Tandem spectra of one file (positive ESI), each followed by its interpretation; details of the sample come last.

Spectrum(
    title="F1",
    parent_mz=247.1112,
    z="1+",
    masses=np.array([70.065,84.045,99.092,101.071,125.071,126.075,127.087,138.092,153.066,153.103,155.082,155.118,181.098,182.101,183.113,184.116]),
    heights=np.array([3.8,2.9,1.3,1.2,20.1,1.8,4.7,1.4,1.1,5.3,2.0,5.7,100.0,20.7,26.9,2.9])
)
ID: Formula only (level 4): C10H18N2O3S, [M+H]+. Retention 2.7 min.
Fragment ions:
- 125.071 C6H9N2O+
- 127.087 C6H11N2O+
- 153.103 C8H13N2O+ (loss of C2H6O2S)
- 155.118 C8H15N2O+ (loss of C2H4O2S)
- 181.098 C9H13N2O2+ (loss of CH6OS)
- 183.113 C9H15N2O2+ (loss of CH4OS)

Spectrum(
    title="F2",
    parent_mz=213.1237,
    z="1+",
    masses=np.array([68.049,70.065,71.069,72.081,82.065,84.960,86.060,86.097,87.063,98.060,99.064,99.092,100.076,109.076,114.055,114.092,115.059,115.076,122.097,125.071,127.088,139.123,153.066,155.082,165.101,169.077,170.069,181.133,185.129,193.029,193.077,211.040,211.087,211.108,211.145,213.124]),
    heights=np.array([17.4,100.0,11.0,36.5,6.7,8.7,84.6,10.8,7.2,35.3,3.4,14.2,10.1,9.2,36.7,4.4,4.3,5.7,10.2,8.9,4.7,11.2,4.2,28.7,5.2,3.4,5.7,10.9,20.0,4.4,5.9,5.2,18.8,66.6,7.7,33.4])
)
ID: Likely formula C10H16N2O3 ([M+H]+, ion C10H17N2O3+). Class: Carboxylic acids and derivatives. Estimated probability 0.99. Retention 2.9 min.
Fragment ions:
- 68.049 C4H6N+
- 70.065 C4H8N+
- 72.081 C4H10N+
- 82.065 C5H8N+
- 86.060 C4H8NO+
- 86.097 C5H12N+
- 98.060 C5H8NO+
- 99.092 C5H11N2+
- 100.076 C5H10NO+
- 109.076 C6H9N2+
- 114.055 C5H8NO2+ (loss of C5H9NO)
- 114.092 C6H12NO+ (loss of C4H5NO2)
- 115.076 C6H11O2+ (loss of C4H6N2O)
- 122.097 C8H12N+ (loss of C2H5NO3)
- 125.071 C6H9N2O+ (loss of C4H8O2)
- 127.088 C6H11N2O+ (loss of C4H6O2)
- 139.123 C8H15N2+ (loss of C2H2O3)
- 153.066 C7H9N2O2+ (loss of C3H8O)
- 155.082 C7H11N2O2+ (loss of C3H6O)
- 185.129 C9H17N2O2+ (loss of CO)
- 213.124 precursor
Ranked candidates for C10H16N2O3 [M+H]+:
- 11% CC(C)C1NC(=O)C2C(O)CCN2C1=O
- 6% CC(C)C1NC(=O)C2CC(O)CN2C1=O
- 3% 1-(2-oxopropyl)-3-propan-2-ylpiperazine-2,5-dione, CC(=O)CN1CC(=O)NC(C(C)C)C1=O
- 3% CC(C)C1N=C(O)C2CCC(O)N2C1=O (in silico)
- 77% something else

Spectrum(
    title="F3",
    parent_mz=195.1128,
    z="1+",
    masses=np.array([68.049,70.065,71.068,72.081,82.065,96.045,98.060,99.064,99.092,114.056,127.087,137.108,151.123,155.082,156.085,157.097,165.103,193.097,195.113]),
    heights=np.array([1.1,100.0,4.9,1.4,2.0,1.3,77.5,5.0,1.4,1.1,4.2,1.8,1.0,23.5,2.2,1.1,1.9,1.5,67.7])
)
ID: Composition C10H15N2O2+; not identified further. Estimated probability 1.00. Retention 2.9 min.
Fragment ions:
- 70.065 C4H8N+
- 98.060 C5H8NO+ (loss of C5H7NO)
- 127.087 C6H11N2O+ (loss of C4H4O)
- 155.082 C7H11N2O2+ (loss of C3H4)
- 195.113 precursor

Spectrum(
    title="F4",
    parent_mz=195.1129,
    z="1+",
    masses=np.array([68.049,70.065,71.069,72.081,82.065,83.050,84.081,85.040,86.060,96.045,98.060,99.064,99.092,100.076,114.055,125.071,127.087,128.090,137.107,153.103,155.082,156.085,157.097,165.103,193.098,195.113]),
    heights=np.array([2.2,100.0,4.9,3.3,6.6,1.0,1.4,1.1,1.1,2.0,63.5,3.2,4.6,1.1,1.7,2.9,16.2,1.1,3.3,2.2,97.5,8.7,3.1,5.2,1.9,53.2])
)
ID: Composition C10H15N2O2+; not identified further. Estimated probability 0.97. Retention 2.8 min.
Fragment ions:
- 70.065 C4H8N+
- 82.065 C5H8N+
- 98.060 C5H8NO+ (loss of C5H7NO)
- 99.092 C5H11N2+ (loss of C5H4O2)
- 127.087 C6H11N2O+ (loss of C4H4O)
- 155.082 C7H11N2O2+ (loss of C3H4)
- 165.103 C9H13N2O+ (loss of CH2O)
- 195.113 precursor

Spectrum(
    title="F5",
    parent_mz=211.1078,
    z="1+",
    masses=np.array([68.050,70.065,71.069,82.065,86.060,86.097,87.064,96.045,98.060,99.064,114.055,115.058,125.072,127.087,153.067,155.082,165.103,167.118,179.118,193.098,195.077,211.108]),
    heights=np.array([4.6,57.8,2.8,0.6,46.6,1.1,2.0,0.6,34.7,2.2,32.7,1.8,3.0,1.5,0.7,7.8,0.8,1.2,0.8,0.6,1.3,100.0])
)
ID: Likely formula C10H14N2O3 ([M+H]+, ion C10H15N2O3+). Class: Carboxylic acids and derivatives. Estimated probability 0.94. Retention 2.7 min.
Fragment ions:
- 68.050 C4H6N+
- 70.065 C4H8N+
- 86.060 C4H8NO+
- 98.060 C5H8NO+
- 114.055 C5H8NO2+ (loss of C5H7NO)
- 125.072 C6H9N2O+ (loss of C4H6O2)
- 155.082 C7H11N2O2+ (loss of C3H4O)
- 211.108 precursor
Ranked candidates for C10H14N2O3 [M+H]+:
- 35% Cyclic-Pro-hyp, O=C1C2CC(O)CN2C(=O)C2CCCN12
- 65% something else

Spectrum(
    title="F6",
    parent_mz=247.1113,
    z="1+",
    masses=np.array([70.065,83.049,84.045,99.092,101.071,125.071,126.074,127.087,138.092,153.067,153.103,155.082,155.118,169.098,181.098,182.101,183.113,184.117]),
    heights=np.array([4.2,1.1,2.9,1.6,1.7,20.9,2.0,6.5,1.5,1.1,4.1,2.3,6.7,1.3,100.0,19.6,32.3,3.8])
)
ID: Best formula C10H18N2O3S as [M+H]+; not identified further. Retention 2.8 min.
Fragment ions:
- 70.065 C4H8N+
- 125.071 C6H9N2O+
- 127.087 C6H11N2O+
- 153.103 C8H13N2O+ (loss of C2H6O2S)
- 155.118 C8H15N2O+ (loss of C2H4O2S)
- 181.098 C9H13N2O2+ (loss of CH6OS)
- 183.113 C9H15N2O2+ (loss of CH4OS)

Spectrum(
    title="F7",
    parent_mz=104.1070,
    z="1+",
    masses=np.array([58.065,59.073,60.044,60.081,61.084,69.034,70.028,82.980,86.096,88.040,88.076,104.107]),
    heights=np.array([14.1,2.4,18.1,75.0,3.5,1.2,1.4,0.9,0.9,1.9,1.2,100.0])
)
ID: [M]+ of C5H14NO: Choline, C[N+](C)(C)CCO. Estimated probability 0.94. Retention 2.3 min.
Fragment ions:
- 58.065 C3H8N+ dimethyliminium
- 60.044 C2H6NO+ (loss of C3H8)
- 60.081 C3H10N+ protonated trimethylamine
- 104.107 precursor
Ranked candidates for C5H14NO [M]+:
- 94% Choline, C[N+](C)(C)CCO
- 6% something else

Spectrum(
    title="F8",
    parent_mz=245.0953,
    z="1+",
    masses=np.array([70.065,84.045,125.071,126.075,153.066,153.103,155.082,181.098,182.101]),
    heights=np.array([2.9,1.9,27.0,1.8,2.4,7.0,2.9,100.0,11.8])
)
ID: Likely formula C10H16N2O3S ([M+H]+, ion C10H17N2O3S+). Estimated probability 1.00. Retention 2.6 min.
Fragment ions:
- 125.071 C6H9N2O+
- 153.103 C8H13N2O+ (loss of C2H4O2S)
- 181.098 C9H13N2O2+ (loss of CH4OS)
Ranked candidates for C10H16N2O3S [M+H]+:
- 37% Cyclo(L-Pro-OMet), C[S+]([O-])CCC1NC(=O)C2CCCN2C1=O
- 63% something else

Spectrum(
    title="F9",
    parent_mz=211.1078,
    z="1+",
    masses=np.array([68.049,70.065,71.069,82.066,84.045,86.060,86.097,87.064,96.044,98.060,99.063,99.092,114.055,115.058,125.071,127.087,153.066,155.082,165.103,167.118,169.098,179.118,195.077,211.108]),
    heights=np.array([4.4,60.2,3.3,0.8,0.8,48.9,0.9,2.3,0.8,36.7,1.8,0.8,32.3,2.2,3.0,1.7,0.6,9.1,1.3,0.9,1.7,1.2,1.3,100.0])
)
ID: Likely formula C10H14N2O3 ([M+H]+, ion C10H15N2O3+). Class: Carboxylic acids and derivatives. Estimated probability 0.94. Retention 2.7 min.
Fragment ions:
- 68.049 C4H6N+
- 70.065 C4H8N+
- 86.060 C4H8NO+
- 98.060 C5H8NO+
- 114.055 C5H8NO2+ (loss of C5H7NO)
- 125.071 C6H9N2O+ (loss of C4H6O2)
- 155.082 C7H11N2O2+ (loss of C3H4O)
- 211.108 precursor
Ranked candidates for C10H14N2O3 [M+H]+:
- 35% Cyclic-Pro-hyp, O=C1C2CC(O)CN2C(=O)C2CCCN12
- 65% something else

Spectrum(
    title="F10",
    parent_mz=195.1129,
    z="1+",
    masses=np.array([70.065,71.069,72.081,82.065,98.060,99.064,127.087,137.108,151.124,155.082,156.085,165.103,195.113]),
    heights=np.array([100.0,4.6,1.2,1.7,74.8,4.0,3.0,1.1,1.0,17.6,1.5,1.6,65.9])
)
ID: Composition C10H15N2O2+; not identified further. Estimated probability 1.00. Retention 2.9 min.
Fragment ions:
- 70.065 C4H8N+
- 98.060 C5H8NO+ (loss of C5H7NO)
- 155.082 C7H11N2O2+ (loss of C3H4)
- 195.113 precursor

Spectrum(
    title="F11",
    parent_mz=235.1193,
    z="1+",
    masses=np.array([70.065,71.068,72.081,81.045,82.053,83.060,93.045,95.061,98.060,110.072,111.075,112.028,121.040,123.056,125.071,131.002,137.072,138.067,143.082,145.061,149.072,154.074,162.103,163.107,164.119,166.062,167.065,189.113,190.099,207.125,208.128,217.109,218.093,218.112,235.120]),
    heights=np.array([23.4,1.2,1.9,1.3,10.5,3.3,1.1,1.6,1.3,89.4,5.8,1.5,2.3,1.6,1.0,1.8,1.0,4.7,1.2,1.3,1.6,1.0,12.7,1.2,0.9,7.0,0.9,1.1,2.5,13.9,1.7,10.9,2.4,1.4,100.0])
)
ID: Composition C11H15N4O2+; not identified further. Class: Carboxylic acids and derivatives. Estimated probability 1.00. Retention 2.5 min.
Fragment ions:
- 70.065 C4H8N+
- 110.072 C5H8N3+
- 138.067 C6H8N3O+ (loss of C5H7NO)
- 162.103 C9H12N3+ (loss of C2H3NO2)
- 166.062 C7H8N3O2+ (loss of C4H7N)
- 207.125 C10H15N4O+ (loss of CO)
- 217.109 C11H13N4O+ (loss of H2O)
- 235.120 precursor

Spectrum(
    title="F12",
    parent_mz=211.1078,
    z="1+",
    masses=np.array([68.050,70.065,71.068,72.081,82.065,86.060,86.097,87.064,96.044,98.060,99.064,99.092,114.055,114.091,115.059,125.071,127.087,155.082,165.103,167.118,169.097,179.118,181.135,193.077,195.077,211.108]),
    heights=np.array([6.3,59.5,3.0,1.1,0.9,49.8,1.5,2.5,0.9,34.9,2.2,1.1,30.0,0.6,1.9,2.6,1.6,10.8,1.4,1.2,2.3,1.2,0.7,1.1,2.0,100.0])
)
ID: Likely formula C10H14N2O3 ([M+H]+, ion C10H15N2O3+). Class: Carboxylic acids and derivatives. Estimated probability 0.94. Retention 2.7 min.
Fragment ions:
- 68.050 C4H6N+
- 70.065 C4H8N+
- 86.060 C4H8NO+
- 98.060 C5H8NO+
- 114.055 C5H8NO2+ (loss of C5H7NO)
- 125.071 C6H9N2O+ (loss of C4H6O2)
- 155.082 C7H11N2O2+ (loss of C3H4O)
- 211.108 precursor
Ranked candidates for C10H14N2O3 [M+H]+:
- 35% Cyclic-Pro-hyp, O=C1C2CC(O)CN2C(=O)C2CCCN12
- 65% something else

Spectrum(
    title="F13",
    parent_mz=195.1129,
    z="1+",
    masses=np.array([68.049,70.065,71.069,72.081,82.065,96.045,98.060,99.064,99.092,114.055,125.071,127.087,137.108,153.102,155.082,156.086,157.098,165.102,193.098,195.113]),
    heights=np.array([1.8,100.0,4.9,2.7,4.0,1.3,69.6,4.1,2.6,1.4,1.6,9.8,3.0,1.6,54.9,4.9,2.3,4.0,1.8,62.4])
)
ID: Composition C10H15N2O2+; not identified further. Estimated probability 1.00. Retention 2.8 min.
Fragment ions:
- 70.065 C4H8N+
- 82.065 C5H8N+
- 98.060 C5H8NO+ (loss of C5H7NO)
- 127.087 C6H11N2O+ (loss of C4H4O)
- 155.082 C7H11N2O2+ (loss of C3H4)
- 195.113 precursor

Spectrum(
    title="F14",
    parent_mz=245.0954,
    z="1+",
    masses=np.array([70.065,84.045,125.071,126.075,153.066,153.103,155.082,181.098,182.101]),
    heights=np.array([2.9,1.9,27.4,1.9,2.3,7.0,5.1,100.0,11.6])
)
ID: Likely formula C10H16N2O3S ([M+H]+, ion C10H17N2O3S+). Estimated probability 1.00. Retention 2.5 min.
Fragment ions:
- 125.071 C6H9N2O+
- 153.103 C8H13N2O+ (loss of C2H4O2S)
- 155.082 C7H11N2O2+ (loss of C3H6OS)
- 181.098 C9H13N2O2+ (loss of CH4OS)
Ranked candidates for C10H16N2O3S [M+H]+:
- 37% Cyclo(L-Pro-OMet), C[S+]([O-])CCC1NC(=O)C2CCCN2C1=O
- 63% something else

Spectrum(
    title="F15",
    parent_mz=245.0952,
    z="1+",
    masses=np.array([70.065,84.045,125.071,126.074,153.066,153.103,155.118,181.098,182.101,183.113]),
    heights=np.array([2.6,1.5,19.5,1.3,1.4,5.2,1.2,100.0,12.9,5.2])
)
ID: Likely formula C10H16N2O3S ([M+H]+, ion C10H17N2O3S+). Class: Carboxylic acids and derivatives. Estimated probability 1.00. Retention 2.6 min.
Fragment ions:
- 125.071 C6H9N2O+
- 153.103 C8H13N2O+ (loss of C2H4O2S)
- 181.098 C9H13N2O2+ (loss of CH4OS)
- 183.113 C9H15N2O2+ (loss of CH2OS)
Ranked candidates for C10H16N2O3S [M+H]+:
- 37% Cyclo(L-Pro-OMet), C[S+]([O-])CCC1NC(=O)C2CCCN2C1=O
- 63% something else

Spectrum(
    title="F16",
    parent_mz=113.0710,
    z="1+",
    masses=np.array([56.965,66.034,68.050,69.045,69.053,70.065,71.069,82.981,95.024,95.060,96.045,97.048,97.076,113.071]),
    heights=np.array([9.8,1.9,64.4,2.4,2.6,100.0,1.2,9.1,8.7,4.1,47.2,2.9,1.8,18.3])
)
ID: Composition C5H9N2O+; not identified further. Estimated probability 1.00. Retention 2.4 min.
Fragment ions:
- 68.050 C4H6N+ (loss of CH3NO)
- 70.065 C4H8N+ (loss of HNCO)
- 95.060 C5H7N2+ (loss of H2O)
- 96.045 C5H6NO+ (loss of NH3)

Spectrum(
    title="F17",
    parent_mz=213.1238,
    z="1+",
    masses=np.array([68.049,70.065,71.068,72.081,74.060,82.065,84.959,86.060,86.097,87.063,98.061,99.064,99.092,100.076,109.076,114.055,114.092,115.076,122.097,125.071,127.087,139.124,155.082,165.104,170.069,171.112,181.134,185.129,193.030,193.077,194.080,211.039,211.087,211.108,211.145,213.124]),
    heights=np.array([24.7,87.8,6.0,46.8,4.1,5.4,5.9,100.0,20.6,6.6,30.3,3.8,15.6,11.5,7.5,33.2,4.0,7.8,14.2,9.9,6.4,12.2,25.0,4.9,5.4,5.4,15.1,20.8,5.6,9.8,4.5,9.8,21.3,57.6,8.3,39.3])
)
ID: Likely formula C10H16N2O3 ([M+H]+, ion C10H17N2O3+). Class: Carboxylic acids and derivatives. Estimated probability 0.99. Retention 2.9 min.
Fragment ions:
- 68.049 C4H6N+
- 70.065 C4H8N+
- 72.081 C4H10N+
- 74.060 C3H8NO+
- 82.065 C5H8N+
- 86.060 C4H8NO+
- 86.097 C5H12N+
- 98.061 C5H8NO+
- 99.092 C5H11N2+
- 100.076 C5H10NO+
- 109.076 C6H9N2+
- 114.055 C5H8NO2+ (loss of C5H9NO)
- 115.076 C6H11O2+ (loss of C4H6N2O)
- 122.097 C8H12N+ (loss of C2H5NO3)
- 125.071 C6H9N2O+ (loss of C4H8O2)
- 127.087 C6H11N2O+ (loss of C4H6O2)
- 139.124 C8H15N2+ (loss of C2H2O3)
- 155.082 C7H11N2O2+ (loss of C3H6O)
- 185.129 C9H17N2O2+ (loss of CO)
- 213.124 precursor
Ranked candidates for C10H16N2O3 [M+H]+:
- 11% CC(C)C1NC(=O)C2C(O)CCN2C1=O
- 6% CC(C)C1NC(=O)C2CC(O)CN2C1=O
- 3% 1-(2-oxopropyl)-3-propan-2-ylpiperazine-2,5-dione, CC(=O)CN1CC(=O)NC(C(C)C)C1=O
- 3% CC(C)C1N=C(O)C2CCC(O)N2C1=O (in silico)
- 77% something else

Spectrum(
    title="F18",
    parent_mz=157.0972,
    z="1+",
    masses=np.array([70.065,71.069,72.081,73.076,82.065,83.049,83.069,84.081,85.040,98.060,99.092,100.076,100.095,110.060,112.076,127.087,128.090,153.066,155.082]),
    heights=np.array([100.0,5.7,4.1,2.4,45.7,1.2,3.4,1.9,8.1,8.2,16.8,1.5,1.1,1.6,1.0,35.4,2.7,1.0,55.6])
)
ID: Likely formula C7H12N2O2 ([M+H]+, ion C7H13N2O2+). Estimated probability 0.90. Retention 2.8 min.
Fragment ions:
- 70.065 C4H8N+ (loss of C3H5NO2)
- 72.081 C4H10N+ (loss of C3H3NO2)
- 82.065 C5H8N+ (loss of C2H5NO2)
- 85.040 C3H5N2O+ (loss of C4H8O)
- 98.060 C5H8NO+ (loss of C2H5NO)
- 99.092 C5H11N2+ (loss of C2H2O2)
- 127.087 C6H11N2O+ (loss of CH2O)

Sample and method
Instrument: maXis
Preparation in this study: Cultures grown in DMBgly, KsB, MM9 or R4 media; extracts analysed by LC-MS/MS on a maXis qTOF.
Medium: KsB
Run type: medium control
Dataset: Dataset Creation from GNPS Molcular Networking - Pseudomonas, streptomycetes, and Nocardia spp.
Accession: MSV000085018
